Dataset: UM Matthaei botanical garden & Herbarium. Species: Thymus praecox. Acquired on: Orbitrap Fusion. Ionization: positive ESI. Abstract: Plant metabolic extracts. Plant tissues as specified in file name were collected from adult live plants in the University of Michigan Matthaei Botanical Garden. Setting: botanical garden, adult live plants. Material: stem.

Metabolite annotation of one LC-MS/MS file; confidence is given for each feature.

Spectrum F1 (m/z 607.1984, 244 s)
607.198 999 C27H36NaO14+ (precursor)
380.106 396 C16H21NaO9+•
445.146 164 C21H26NaO9+
217.047 96 C10H10NaO4+
384.115 69
543.151 63
401.058 62
212.271 61
382.119 61
443.283 55
218.054 50 C10H11NaO4+•
193.084 47 C9H14NaO3+
311.017 46
80.068 44
-> Likely formula C27H36O14 ([M+Na]+, ion C27H36NaO14+).

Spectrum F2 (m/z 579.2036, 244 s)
579.204 999 C26H36NaO13+ (precursor)
382.123 183 C16H23NaO9+•
417.151 167 C20H26NaO8+
219.062 65 C10H12NaO4+
220.070 62 C10H13NaO4+•
383.131 18 C16H24NaO9+
185.042 10 C6H10NaO5+
-> Likely formula C26H36O13 ([M+Na]+, ion C26H36NaO13+).

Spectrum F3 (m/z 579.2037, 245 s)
579.204 999 C26H36NaO13+ (precursor)
417.152 165 C20H26NaO8+
382.123 149 C16H23NaO9+•
220.070 50 C10H13NaO4+•
219.062 49 C10H12NaO4+
399.256 18
379.887 15
326.078 15
222.110 15
118.836 14
251.285 14
108.982 13
94.931 12
85.024 11
-> Likely formula C26H36O13 ([M+Na]+, ion C26H36NaO13+). Likely class: Lignan glycosides.

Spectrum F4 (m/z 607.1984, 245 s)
607.198 999 C27H36NaO14+ (precursor)
380.108 454 C16H21NaO9+•
445.147 195 C21H26NaO9+
217.047 144 C10H10NaO4+
218.054 85 C10H11NaO4+•
334.752 63
381.116 52
334.790 45
252.831 29
583.850 26
403.653 25
185.914 24
89.973 23
242.909 22
92.973 20
-> Likely formula C27H36O14 ([M+Na]+, ion C27H36NaO14+).

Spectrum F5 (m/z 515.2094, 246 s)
515.209 999 C22H36NaO12+ (precursor)
363.089 747 C12H20NaO11+
361.074 238 C12H18NaO11+
365.105 76 C12H22NaO11+
266.766 27
404.275 27
451.186 25
111.103 24
219.858 24
83.103 22
-> The ion is C22H36NaO12+.

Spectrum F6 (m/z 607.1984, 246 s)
607.199 999 C27H36NaO14+ (precursor)
380.107 426 C16H21NaO9+•
445.147 144
217.047 126 C10H10NaO4+
218.055 119 C10H11NaO4+•
334.776 80
334.741 69
79.081 32
-> Likely formula C27H36O14 ([M+Na]+, ion C27H36NaO14+).

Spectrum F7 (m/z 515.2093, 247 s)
515.209 999 C22H36NaO12+ (precursor)
363.089 757 C12H20NaO11+
361.073 160 C12H18NaO11+
365.105 87
-> The ion is C22H36NaO12+.

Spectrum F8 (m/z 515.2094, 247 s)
515.209 999 C22H36NaO12+ (precursor)
363.089 619 C12H20NaO11+
365.104 128 C12H22NaO11+
361.073 111 C12H18NaO11+
363.043 36
-> The ion is C22H36NaO12+.

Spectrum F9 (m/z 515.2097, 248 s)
515.207 999 C22H36NaO12+ (precursor)
363.089 853 C12H20NaO11+
361.073 208 C12H18NaO11+
365.105 140
334.755 96
451.194 80 C21H32NaO9+ (loss of CH2O2 + H2O)
334.715 44
267.978 43
105.927 34
187.205 34
188.964 33
-> The ion is C22H36NaO12+.

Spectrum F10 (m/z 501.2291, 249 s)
501.231 999 C22H38NaO11+ (precursor)
347.094 306 C12H20NaO10+
349.110 165 C12H22NaO10+
451.194 19
409.232 10
84.099 10
293.171 10
101.136 10
262.066 9
-> Likely formula C22H38O11 ([M+Na]+, ion C22H38NaO11+).

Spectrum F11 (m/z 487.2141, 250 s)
487.213 999 C21H36NaO11+ (precursor)
333.079 322 C11H18NaO10+
335.094 188 C11H20NaO10+
359.130 36 C14H24NaO9+
423.017 26
317.046 23 C10H14NaO10+
469.205 20 C21H34NaO10+ (loss of H2O)
405.006 17
137.059 14 C8H9O2+
341.365 13
217.751 12
54.930 10
-> Likely formula C21H36O11 ([M+Na]+, ion C21H36NaO11+).
Candidates for C21H36O11 [M+Na]+, with the chance of each: C=CC(C)(CCC=C(C)CO)OC1OC(COC2OCC(O)C(O)C2O)C(O)C(O)C1O (10%) | C=CC(C)(CCC=C(C)CO)OC1OC(COC2OCC(O)(CO)C2O)C(O)C(O)C1O (5%) | something else (85%)

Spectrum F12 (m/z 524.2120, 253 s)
317.138 999 C18H21O5+
299.128 337 C18H19O4+
137.060 241 C8H9O2+
151.075 199 C9H11O2+
327.122 180 C19H19O5+
175.075 173 C11H11O2+
271.096 150 C16H15O4+
273.113 147 C16H17O4+
97.029 125 C5H5O2+
268.082 99 C12H14NO6+
345.131 83 C19H21O6+
459.161 64
369.133 64
309.786 56
193.086 54 C11H13O3+
85.029 48 C4H5O2+
124.039 46 C6H6NO2+
237.962 45
342.908 42
128.014 41
92.903 38
52.939 36
57.047 35
-> The ion is C25H34NO11+.

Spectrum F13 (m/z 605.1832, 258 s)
605.181 999 C27H34NaO14+ (precursor)
380.107 891 C16H21NaO9+•
217.046 271 C10H10NaO4+
443.131 146 C21H24NaO9+
218.055 143 C10H11NaO4+•
382.104 82
378.091 77
427.134 54 C21H24NaO8+
215.882 53
593.253 53
-> Likely formula C27H34O14 ([M+Na]+, ion C27H34NaO14+).
Candidates for C27H34O14 [M+Na]+, with the chance of each: COc1cc(C(=O)C(CO)Oc2c(OC)cc(C=CCO)cc2OC2OC(CO)C(O)C(O)C2O)cc(OC)c1O (in silico) (11%) | COc1cc(C=CCO)cc2c1OC(CO)C(c1cc(OC)c(OC3OC(CO)C(O)C(O)C3O)c(OC)c1O)O2 (in silico) (4%) | something else (85%)

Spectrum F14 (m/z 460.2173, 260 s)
231.138 999 C15H19O2+
249.148 665 C15H21O3+
163.039 487 C9H7O3+
161.059 206 C10H9O2+
185.132 170 C14H17+
245.045 156 C13H9O5+
175.040 122
171.117 86 C13H15+
181.049 83 C9H9O4+
213.127 80 C15H17O+
253.143 64 C14H21O4+
235.132 42 C14H19O3+
100.040 40
407.169 40
245.117 37
389.161 37
189.128 33
-> Likely formula C21H30O10 ([M+NH4]+, ion C21H34NO10+).

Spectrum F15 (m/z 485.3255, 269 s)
485.326 999 C30H45O5+ (precursor)
205.159 916 C14H21O+
215.143 729 C15H19O+
421.309 593 C29H41O2+ (loss of CH2O2 + H2O)
187.148 587 C14H19+
439.319 431 C29H43O3+ (loss of CH2O2)
279.159 421 C16H23O4+
201.163 363 C15H21+
233.153 331 C15H21O2+
439.012 288
197.133 283 C15H17+
147.117 266 C11H15+
334.778 242
295.189 241 C17H27O4+
467.314 236 C30H43O4+ (loss of H2O)
403.300 231 C29H39O+ (loss of CH6O4)
462.035 229
145.101 217 C11H13+
177.164 215 C13H21+
171.117 205 C13H15+
453.209 203
359.132 200
199.147 196 C15H19+
409.309 188 C28H41O2+ (loss of C2H4O3)
213.164 188 C16H21+
185.133 178 C14H17+
334.742 172
175.148 170 C13H19+
173.133 165 C13H17+
215.180 163 C16H23+
277.177 160
159.117 154 C12H15+
133.101 145 C10H13+
163.112 142 C11H15O+
347.003 137
109.101 131 C8H13+
-> The ion is C30H45O5+.

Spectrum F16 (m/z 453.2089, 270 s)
453.210 999 C21H34NaO9+ (precursor)
327.141 653 C14H24NaO7+
299.110 359 C12H20NaO7+
339.141 107 C15H24NaO7+
191.068 73 C9H12NaO3+
203.052 68 C6H12NaO6+
273.146 43 C15H22NaO3+
177.089 43 C9H14NaO2+
201.037 41 C6H10NaO6+
275.161 35 C15H24NaO3+
325.128 23
-> Likely formula C21H34O9 ([M+Na]+, ion C21H34NaO9+).

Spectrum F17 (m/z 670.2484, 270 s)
337.106 999 C20H17O5+
325.106 350 C19H17O5+
490.186 237 C28H28NO7+
305.081 213 C19H13O4+
355.117 207 C20H19O6+
460.174 172 C27H26NO6+
137.059 132 C8H9O2+
201.054 124 C12H9O3+
85.029 87 C4H5O2+
652.240 73 C34H38NO12+ (loss of H2O)
307.095 57 C19H15O4+
145.065 57 C10H9O+
334.776 46
334.811 32
145.049 32
-> Likely formula C34H39NO13 ([M+H]+, ion C34H40NO13+).

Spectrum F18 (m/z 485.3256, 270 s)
485.327 999 C30H45O5+ (precursor)
205.158 948 C14H21O+
187.148 711 C14H19+
215.142 591 C15H19O+
279.158 498 C16H23O4+
462.031 414
439.322 414 C29H43O3+ (loss of CH2O2)
421.311 396 C29H41O2+ (loss of CH2O2 + H2O)
359.130 386
233.154 356 C15H21O2+
119.085 352 C9H11+
201.163 346 C15H21+
439.014 339
295.188 334
177.164 307 C13H21+
145.101 284 C11H13+
189.165 279
171.118 263
147.117 263 C11H15+
199.147 249 C15H19+
435.195 235
83.096 216
161.132 210 C12H17+
206.856 200
173.133 197 C13H17+
121.100 196 C9H13+
203.145 192
251.854 189
159.117 184 C12H15+
60.887 149
59.895 144
-> The ion is C30H45O5+.
